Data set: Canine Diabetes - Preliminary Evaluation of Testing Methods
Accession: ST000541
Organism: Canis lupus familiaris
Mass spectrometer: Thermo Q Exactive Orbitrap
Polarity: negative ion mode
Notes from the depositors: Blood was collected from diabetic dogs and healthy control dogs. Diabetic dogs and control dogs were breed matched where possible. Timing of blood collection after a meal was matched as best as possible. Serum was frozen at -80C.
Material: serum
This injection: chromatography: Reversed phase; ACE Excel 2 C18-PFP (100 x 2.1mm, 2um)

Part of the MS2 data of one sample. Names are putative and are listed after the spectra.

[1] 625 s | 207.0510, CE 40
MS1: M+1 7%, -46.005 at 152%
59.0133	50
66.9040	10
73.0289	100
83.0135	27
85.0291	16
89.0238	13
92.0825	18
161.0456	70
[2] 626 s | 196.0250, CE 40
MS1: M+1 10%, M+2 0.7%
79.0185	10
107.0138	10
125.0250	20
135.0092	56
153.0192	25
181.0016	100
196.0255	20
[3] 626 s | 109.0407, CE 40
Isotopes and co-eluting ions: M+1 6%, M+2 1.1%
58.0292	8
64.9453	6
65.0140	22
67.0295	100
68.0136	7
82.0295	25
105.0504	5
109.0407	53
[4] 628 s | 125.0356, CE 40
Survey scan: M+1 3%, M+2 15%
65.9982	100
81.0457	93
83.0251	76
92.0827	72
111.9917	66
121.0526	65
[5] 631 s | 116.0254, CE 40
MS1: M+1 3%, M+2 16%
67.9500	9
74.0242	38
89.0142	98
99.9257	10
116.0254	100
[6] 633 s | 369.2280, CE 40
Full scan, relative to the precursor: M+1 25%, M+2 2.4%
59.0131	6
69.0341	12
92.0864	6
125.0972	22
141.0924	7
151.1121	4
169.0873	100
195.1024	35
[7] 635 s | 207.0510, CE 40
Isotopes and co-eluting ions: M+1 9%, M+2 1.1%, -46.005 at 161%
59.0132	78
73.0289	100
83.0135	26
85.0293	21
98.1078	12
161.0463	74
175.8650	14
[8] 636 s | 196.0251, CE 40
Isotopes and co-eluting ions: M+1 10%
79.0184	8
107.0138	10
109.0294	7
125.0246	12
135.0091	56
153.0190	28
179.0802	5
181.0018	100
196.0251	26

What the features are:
1 (207.0510): Ion formula C7H11O7-; adduct and structure open.
Peaks: m/z 161.0456 C6H9O5- | m/z 89.0238 C3H5O3- | m/z 85.0291 C4H5O2- | m/z 83.0135 C4H3O2- | m/z 73.0289 C3H5O2- | m/z 59.0133 C2H3O2-
2 (196.0250): Likely formula C8H7NO5 ([M-H]-, ion C8H6NO5-).
Ranked candidates for C8H7NO5 [M-H]-: 5-Nitrovanillin, COc1cc(C=O)cc([N+](=O)[O-])c1O, p=57% | something else, p=43%
Peaks: m/z 196.0255 C8H6NO5- (precursor) | m/z 153.0192 C7H5O4- | m/z 125.0250 C6H5O3- | m/z 79.0185 C5H3O-
3 (109.0407): Likely formula C5H6N2O ([M-H]-, ion C5H5N2O-).
Ranked candidates for C5H6N2O [M-H]-: N-[(Z)-2-cyanoethenyl]acetamide, CC(=O)NC=CC#N, p=30% | N-(1-cyanoethenyl)acetamide, C=C(C#N)NC(C)=O, p=12% | 1-Acetylimidazole, CC(=O)n1ccnc1, p=4% | something else, p=54%
Peaks: m/z 109.0407 C5H5N2O- (precursor) | m/z 82.0295 C4H4NO- | m/z 68.0136 C3H2NO- | m/z 67.0295 C3H3N2- | m/z 65.0140 C3HN2-
4 (125.0356): Likely formula C5H6N2O2 ([M-H]-, ion C5H5N2O2-).
Ranked candidates for C5H6N2O2 [M-H]-: 5-methyl-1H-pyrazole-3-carboxylic acid, Cc1cc(C(=O)O)n[nH]1, p=32% | something else, p=68%
Peaks: m/z 83.0251 C3H3N2O- | m/z 81.0457 C4H5N2- | m/z 65.9982 C3NO-
5 (116.0254): Likely formula C6H3N3 ([M-H]-, ion C6H2N3-).
Ranked candidates for C6H3N3 [M-H]-: prop-1-ene-1,1,3-tricarbonitrile, N#CCC=C(C#N)C#N, p=11% | 1H-pyrrole-3,4-dicarbonitrile, N#Cc1c[nH]cc1C#N, p=4% | 1H-pyrrole-2,3-dicarbonitrile, N#Cc1cc[nH]c1C#N, p=3% | something else, p=82%
6 (369.2280): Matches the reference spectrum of TXB2. Formula C20H34O6, ion [M-H]-, structure O1C(O)CC(O)C(CC=CCCCC(=O)O)C1C=CC(O)CCCCC.
Peaks: m/z 195.1024 C11H15O3- | m/z 169.0873 C9H13O3- | m/z 151.1121 C10H15O- | m/z 141.0924 C8H13O2- | m/z 125.0972 C8H13O- from *C=CC(O)CCCCC | m/z 69.0341 C4H5O- | m/z 59.0131 C2H3O2- acetate or sugar cross-ring ion
7 (207.0510): Ion formula C7H11O7-; adduct and structure open.
Peaks: m/z 161.0463 C6H9O5- | m/z 85.0293 C4H5O2- | m/z 83.0135 C4H3O2- | m/z 73.0289 C3H5O2- | m/z 59.0132 C2H3O2-
8 (196.0251): Likely formula C8H7NO5 ([M-H]-, ion C8H6NO5-).
Ranked candidates for C8H7NO5 [M-H]-: 5-Nitrovanillin, COc1cc(C=O)cc([N+](=O)[O-])c1O, p=57% | something else, p=43%
Peaks: m/z 196.0251 C8H6NO5- (precursor) | m/z 153.0190 C7H5O4- | m/z 125.0246 C6H5O3- | m/z 109.0294 C6H5O2- | m/z 79.0184 C5H3O-
